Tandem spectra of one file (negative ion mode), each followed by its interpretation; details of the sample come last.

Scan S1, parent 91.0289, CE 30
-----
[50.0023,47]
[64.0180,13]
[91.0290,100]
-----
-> Ion C5H3N2-, likely [M-H]- of C5H4N2; structure open. Confidence 0.97. It comes off at 0.9 min.
Fragment ions: 50.0023: C3N-; 64.0180: C4H2N-; 91.0290: precursor
Structure candidates for C5H4N2 [M-H]-, most likely first: Pyrrole-2-carbonitrile, N#Cc1ccc[nH]1 0.34; 1H-pyrrole-3-carbonitrile, N#Cc1cc[nH]c1 0.06; pent-2-enedinitrile, N#CC=CCC#N 0.03; something else 0.57

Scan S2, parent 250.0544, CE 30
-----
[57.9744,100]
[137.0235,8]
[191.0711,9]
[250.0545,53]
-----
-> Best formula C12H13NO3S as [M-H]-; not identified further. It comes off at 1.0 min.
Fragment ions: 57.9744: CNS-; 137.0235: C7H5O3-; 191.0711: C11H11O3-; 250.0545: precursor

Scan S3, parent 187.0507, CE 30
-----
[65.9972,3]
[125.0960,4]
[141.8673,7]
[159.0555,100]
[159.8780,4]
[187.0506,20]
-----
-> Ion formula probably C10H7N2O2-. Confidence 0.73. It comes off at 1.0 min.
Fragment ions: 159.0555: C9H7N2O-; 187.0506: precursor

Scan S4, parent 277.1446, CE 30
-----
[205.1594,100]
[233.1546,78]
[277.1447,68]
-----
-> Ion C16H21O4-, likely [M-H]- of C16H22O4; structure open. Confidence 0.95. It comes off at 1.2 min.
Fragment ions: 205.1594: C14H21O-; 233.1546: C15H21O2-; 277.1447: precursor
Structure candidates for C16H22O4 [M-H]-, most likely first: CC1=C(C(=O)C(=O)O)C(C)(C=O)CC2CC(C)(C)CC12 0.06; 2-(3,5-ditert-butyl-4-hydroxyphenyl)-2-oxoacetic acid, CC(C)(C)c1cc(C(=O)C(=O)O)cc(C(C)(C)C)c1O (in silico) 0.04; something else 0.90

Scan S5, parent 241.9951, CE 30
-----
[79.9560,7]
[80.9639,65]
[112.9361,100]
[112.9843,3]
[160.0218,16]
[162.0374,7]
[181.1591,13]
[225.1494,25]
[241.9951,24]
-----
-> Formula C9H9NO3S2 ([M-H]-), rings plus double bonds: 6. No structure assigned. It comes off at 1.3 min.
Fragment ions: 80.9639: HO3S-; 112.9361: HO3S2-; 160.0218: C9H6NS-; 162.0374: C9H8NS-; 241.9951: precursor

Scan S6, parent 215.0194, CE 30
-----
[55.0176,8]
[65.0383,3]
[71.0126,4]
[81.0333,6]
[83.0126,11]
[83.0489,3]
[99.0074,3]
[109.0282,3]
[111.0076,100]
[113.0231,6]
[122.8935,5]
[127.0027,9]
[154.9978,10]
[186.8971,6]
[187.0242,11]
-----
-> Ion formula C8H7O7-; adduct and structure open. Confidence 0.94. It comes off at 1.3 min.
Fragment ions: 55.0176: C3H3O-; 71.0126: C3H3O2-; 81.0333: C5H5O-; 83.0126: C4H3O2-; 111.0076: C5H3O3-; 113.0231: C5H5O3-; 127.0027: C5H3O4-; 187.0242: C7H7O6-

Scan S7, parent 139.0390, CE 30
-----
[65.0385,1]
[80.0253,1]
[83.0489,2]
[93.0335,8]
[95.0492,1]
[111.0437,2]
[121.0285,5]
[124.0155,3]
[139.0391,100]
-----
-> Ion formula C7H7O3-; adduct and structure open. Class: Phenols. Confidence 1.00. It comes off at 1.3 min.
Fragment ions: 65.0385: C5H5-; 83.0489: C5H7O-; 93.0335: C6H5O-; 95.0492: C6H7O-; 111.0437: C6H7O2-; 121.0285: C7H5O2-; 139.0391: precursor

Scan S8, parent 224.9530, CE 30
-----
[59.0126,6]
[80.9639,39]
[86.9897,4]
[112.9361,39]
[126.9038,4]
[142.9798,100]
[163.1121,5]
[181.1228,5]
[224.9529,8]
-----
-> Ion formula C5H5O6S2-; adduct and structure open. Confidence 0.98. It comes off at 1.3 min.
Fragment ions: 59.0126: C2H3O2-; 80.9639: HO3S-; 112.9361: HO3S2-; 142.9798: C5H3O3S-; 224.9529: precursor

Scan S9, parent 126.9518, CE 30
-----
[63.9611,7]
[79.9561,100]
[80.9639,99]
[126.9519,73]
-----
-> Ion formula CH3O3S2-; adduct and structure open. Confidence 0.99. It comes off at 1.3 min.
Fragment ions: 80.9639: HO3S-; 126.9519: precursor

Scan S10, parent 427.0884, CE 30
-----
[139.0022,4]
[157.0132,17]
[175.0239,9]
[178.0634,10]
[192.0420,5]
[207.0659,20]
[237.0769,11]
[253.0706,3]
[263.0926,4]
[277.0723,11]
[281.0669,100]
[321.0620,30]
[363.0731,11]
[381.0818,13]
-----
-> Ion formula C18H19O12-; adduct and structure open. Another ion of the same compound would help confirm this. Confidence 0.96. It comes off at 1.3 min.
Fragment ions: 157.0132: C6H5O5-; 175.0239: C6H7O6-; 207.0659: C11H11O4-; 237.0769: C12H13O5-; 263.0926: C14H15O5-; 281.0669: C13H13O7-; 321.0620: C15H13O8-; 381.0818: C17H17O10-

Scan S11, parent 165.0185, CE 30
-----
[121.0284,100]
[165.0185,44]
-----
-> Ion C8H5O4-, likely [M-H]- of C8H6O4; structure open. Confidence 0.99. It comes off at 1.3 min.
Fragment ions: 121.0284: C7H5O2-; 165.0185: precursor
Structure candidates for C8H6O4 [M-H]-, most likely first: Terephthalic acid, O=C(O)c1ccc(C(=O)O)cc1 0.10; something else 0.90

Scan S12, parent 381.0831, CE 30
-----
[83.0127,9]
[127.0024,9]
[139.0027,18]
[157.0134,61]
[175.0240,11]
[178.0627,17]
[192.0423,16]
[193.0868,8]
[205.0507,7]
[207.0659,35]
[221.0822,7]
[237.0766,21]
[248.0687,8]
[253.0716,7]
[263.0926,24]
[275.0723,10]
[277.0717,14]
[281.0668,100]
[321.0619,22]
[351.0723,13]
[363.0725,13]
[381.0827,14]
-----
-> Ion formula C17H17O10-; adduct and structure open. Confidence 0.99. It comes off at 1.3 min.
Fragment ions: 83.0127: C4H3O2-; 127.0024: C5H3O4-; 157.0134: C6H5O5-; 175.0240: C6H7O6-; 193.0868: C11H13O3-; 205.0507: C11H9O4-; 207.0659: C11H11O4-; 237.0766: C12H13O5-; 253.0716: C12H13O6-; 263.0926: C14H15O5-; 277.0717: C14H13O6-; 281.0668: C13H13O7-; 321.0619: C15H13O8-; 351.0723: C16H15O9-; 363.0725: C17H15O9-; 381.0827: precursor

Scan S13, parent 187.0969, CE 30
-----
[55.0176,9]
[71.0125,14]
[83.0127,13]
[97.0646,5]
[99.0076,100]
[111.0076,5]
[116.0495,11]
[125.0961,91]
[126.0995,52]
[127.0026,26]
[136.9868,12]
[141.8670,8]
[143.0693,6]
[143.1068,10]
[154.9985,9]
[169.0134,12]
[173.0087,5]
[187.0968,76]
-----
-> Ion C9H15O4-, likely [M-H]- of C9H16O4; structure open. Confidence 0.93. It comes off at 1.4 min.
Fragment ions: 55.0176: C3H3O-; 71.0125: C3H3O2-; 83.0127: C4H3O2-; 97.0646: C6H9O-; 99.0076: C4H3O3-; 125.0961: C8H13O-; 143.0693: C7H11O3-; 143.1068: C8H15O2-; 187.0968: precursor
Structure candidates for C9H16O4 [M-H]-, most likely first: Azelaic acid, O=C(O)CCCCCCCC(=O)O 0.24; 3-propylhexanedioic acid, CCCC(CCC(=O)O)CC(=O)O 0.04; something else 0.72

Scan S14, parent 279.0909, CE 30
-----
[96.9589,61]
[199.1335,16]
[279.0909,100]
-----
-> Ion C11H19O6S-, likely [M-H]- of C11H20O6S; structure open. Confidence 0.99. It comes off at 1.4 min.
Fragment ions: 96.9589: HO4S-; 199.1335: C11H19O3-; 279.0909: precursor

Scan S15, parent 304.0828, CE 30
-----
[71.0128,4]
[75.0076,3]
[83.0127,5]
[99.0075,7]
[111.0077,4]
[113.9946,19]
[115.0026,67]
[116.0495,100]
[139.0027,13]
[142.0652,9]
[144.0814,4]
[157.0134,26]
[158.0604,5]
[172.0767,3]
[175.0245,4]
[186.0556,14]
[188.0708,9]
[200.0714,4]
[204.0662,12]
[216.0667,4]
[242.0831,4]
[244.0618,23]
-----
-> Ion formula C15H14NO6-; adduct and structure open. Class: Indoles and derivatives. Confidence 0.99. It comes off at 1.4 min.
Fragment ions: 83.0127: C4H3O2-; 99.0075: C4H3O3-; 115.0026: C4H3O4-; 116.0495: C8H6N-; 142.0652: C10H8N-; 157.0134: C6H5O5-; 158.0604: C10H8NO-; 186.0556: C11H8NO2-; 188.0708: C11H10NO2-; 204.0662: C11H10NO3-; 216.0667: C12H10NO3-; 244.0618: C13H10NO4-

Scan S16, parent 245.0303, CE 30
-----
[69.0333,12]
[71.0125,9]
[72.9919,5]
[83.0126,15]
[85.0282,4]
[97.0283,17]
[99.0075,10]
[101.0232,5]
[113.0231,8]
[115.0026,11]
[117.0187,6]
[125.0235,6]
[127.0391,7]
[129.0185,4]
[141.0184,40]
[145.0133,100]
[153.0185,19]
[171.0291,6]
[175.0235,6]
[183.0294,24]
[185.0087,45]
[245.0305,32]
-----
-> Ion formula C9H9O8-; adduct and structure open. Confidence 0.99. It comes off at 1.4 min.
Fragment ions: 69.0333: C4H5O-; 71.0125: C3H3O2-; 72.9919: C2HO3-; 83.0126: C4H3O2-; 85.0282: C4H5O2-; 97.0283: C5H5O2-; 99.0075: C4H3O3-; 101.0232: C4H5O3-; 113.0231: C5H5O3-; 115.0026: C4H3O4-; 117.0187: C4H5O4-; 125.0235: C6H5O3-; 127.0391: C6H7O3-; 129.0185: C5H5O4-; 141.0184: C6H5O4-; 145.0133: C5H5O5-; 153.0185: C7H5O4-; 171.0291: C7H7O5-; 175.0235: C6H7O6-; 183.0294: C8H7O5-; 185.0087: C7H5O6-; 245.0305: precursor

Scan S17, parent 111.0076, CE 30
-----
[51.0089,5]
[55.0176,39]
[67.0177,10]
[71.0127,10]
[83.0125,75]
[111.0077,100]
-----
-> Ion formula C5H3O3-; adduct and structure open. Confidence 0.92. It comes off at 1.4 min.
Fragment ions: 55.0176: C3H3O-; 67.0177: C4H3O-; 83.0125: C4H3O2-; 111.0077: precursor

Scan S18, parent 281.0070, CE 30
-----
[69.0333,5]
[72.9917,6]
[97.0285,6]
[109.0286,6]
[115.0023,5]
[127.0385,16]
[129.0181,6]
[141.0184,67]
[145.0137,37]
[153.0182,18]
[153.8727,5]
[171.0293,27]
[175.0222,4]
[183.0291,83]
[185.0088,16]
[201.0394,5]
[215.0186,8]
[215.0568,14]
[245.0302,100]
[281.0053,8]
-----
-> Ion C9H10ClO8-, likely [M+Cl]- of C9H10O8; structure open. Another ion of the same compound would help confirm this. Confidence 0.90. It comes off at 1.4 min.
Fragment ions: 69.0333: C4H5O-; 72.9917: C2HO3-; 97.0285: C5H5O2-; 109.0286: C6H5O2-; 115.0023: C4H3O4-; 127.0385: C6H7O3-; 129.0181: C5H5O4-; 141.0184: C6H5O4-; 145.0137: C5H5O5-; 153.0182: C7H5O4-; 171.0293: C7H7O5-; 183.0291: C8H7O5-; 185.0088: C7H5O6-; 201.0394: C8H9O6-; 215.0186: C8H7O7-; 245.0302: C9H9O8-; 281.0053: precursor

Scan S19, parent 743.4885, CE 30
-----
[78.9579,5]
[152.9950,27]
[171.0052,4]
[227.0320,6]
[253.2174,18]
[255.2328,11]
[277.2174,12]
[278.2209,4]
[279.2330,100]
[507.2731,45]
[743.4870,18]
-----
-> Lipid: PG 34:3 (C40H73O10P, [M-H]-). It comes off at 1.5 min.
Fragment ions: 78.9579: O3P-; 152.9950: C3H6O5P-; 253.2174: C16H29O2-; 255.2328: C16H31O2-; 277.2174: C18H29O2-; 279.2330: C18H31O2-; 507.2731: C24H44O9P-; 743.4870: precursor

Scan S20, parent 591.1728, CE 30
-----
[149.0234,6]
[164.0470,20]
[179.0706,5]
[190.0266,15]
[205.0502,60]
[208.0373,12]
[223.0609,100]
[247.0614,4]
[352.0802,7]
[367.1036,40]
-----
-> Ion formula C28H31O14-; adduct and structure open. Class: Cinnamic acids and derivatives. Confidence 0.99. It comes off at 1.5 min.
Fragment ions: 149.0234: C8H5O3-; 179.0706: C10H11O3-; 205.0502: C11H9O4-; 223.0609: C11H11O5-

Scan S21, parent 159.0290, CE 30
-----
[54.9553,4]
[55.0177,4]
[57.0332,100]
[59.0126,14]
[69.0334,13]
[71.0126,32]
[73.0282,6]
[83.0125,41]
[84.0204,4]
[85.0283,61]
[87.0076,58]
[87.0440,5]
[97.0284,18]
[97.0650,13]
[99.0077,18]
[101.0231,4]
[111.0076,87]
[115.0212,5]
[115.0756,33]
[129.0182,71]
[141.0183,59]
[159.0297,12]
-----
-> Ion formula probably C6H7O5-. Confidence 0.89. It comes off at 1.9 min.
Fragment ions: 57.0332: C3H5O-; 59.0126: C2H3O2-; 69.0334: C4H5O-; 71.0126: C3H3O2-; 73.0282: C3H5O2-; 83.0125: C4H3O2-; 85.0283: C4H5O2-; 87.0076: C3H3O3-; 87.0440: C4H7O2-; 97.0284: C5H5O2-; 99.0077: C4H3O3-; 111.0076: C5H3O3-; 129.0182: C5H5O4-; 141.0183: C6H5O4-; 159.0297: precursor

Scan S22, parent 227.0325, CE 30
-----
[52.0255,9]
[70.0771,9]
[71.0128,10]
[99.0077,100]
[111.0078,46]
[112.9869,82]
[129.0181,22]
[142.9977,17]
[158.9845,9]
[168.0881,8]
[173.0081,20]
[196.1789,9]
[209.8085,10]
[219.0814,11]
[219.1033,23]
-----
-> Ion C7H12ClO6-, likely [M+Cl]- of C7H12O6; structure open. Another ion of the same compound would help confirm this. Confidence 0.91. It comes off at 1.9 min.
Fragment ions: 71.0128: C3H3O2-; 99.0077: C4H3O3-; 111.0078: C5H3O3-; 112.9869: C4HO4-; 129.0181: C5H5O4-; 158.9845: C6H4ClO3-

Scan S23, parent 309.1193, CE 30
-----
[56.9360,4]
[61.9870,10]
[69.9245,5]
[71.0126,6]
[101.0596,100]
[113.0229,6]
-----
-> Ion formula C12H21O9-; adduct and structure open. Confidence 0.94. It comes off at 2.0 min.
Fragment ions: 71.0126: C3H3O2-; 101.0596: C5H9O2-; 113.0229: C5H5O3-

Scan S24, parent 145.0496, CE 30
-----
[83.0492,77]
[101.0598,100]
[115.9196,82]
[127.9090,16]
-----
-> Ion formula C6H9O4-; adduct and structure open. Class: Fatty Acyls. Confidence 1.00. It comes off at 2.1 min.
Fragment ions: 83.0492: C5H7O-; 101.0598: C5H9O2-

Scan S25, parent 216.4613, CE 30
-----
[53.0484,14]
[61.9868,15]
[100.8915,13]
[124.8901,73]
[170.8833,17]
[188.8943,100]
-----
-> No confident match or formula. It comes off at 2.6 min.

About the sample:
Sample origin: Arabidopsis thaliana
Instrument: Thermo Q Exactive HF hybrid Orbitrap
Preparation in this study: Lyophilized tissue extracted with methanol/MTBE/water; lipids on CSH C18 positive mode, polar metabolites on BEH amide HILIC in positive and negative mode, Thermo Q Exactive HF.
Run details: method: HILIC amide, negative mode; material: plant tissue
Dataset: Arabidopsis Nit1 knockout metabolomics
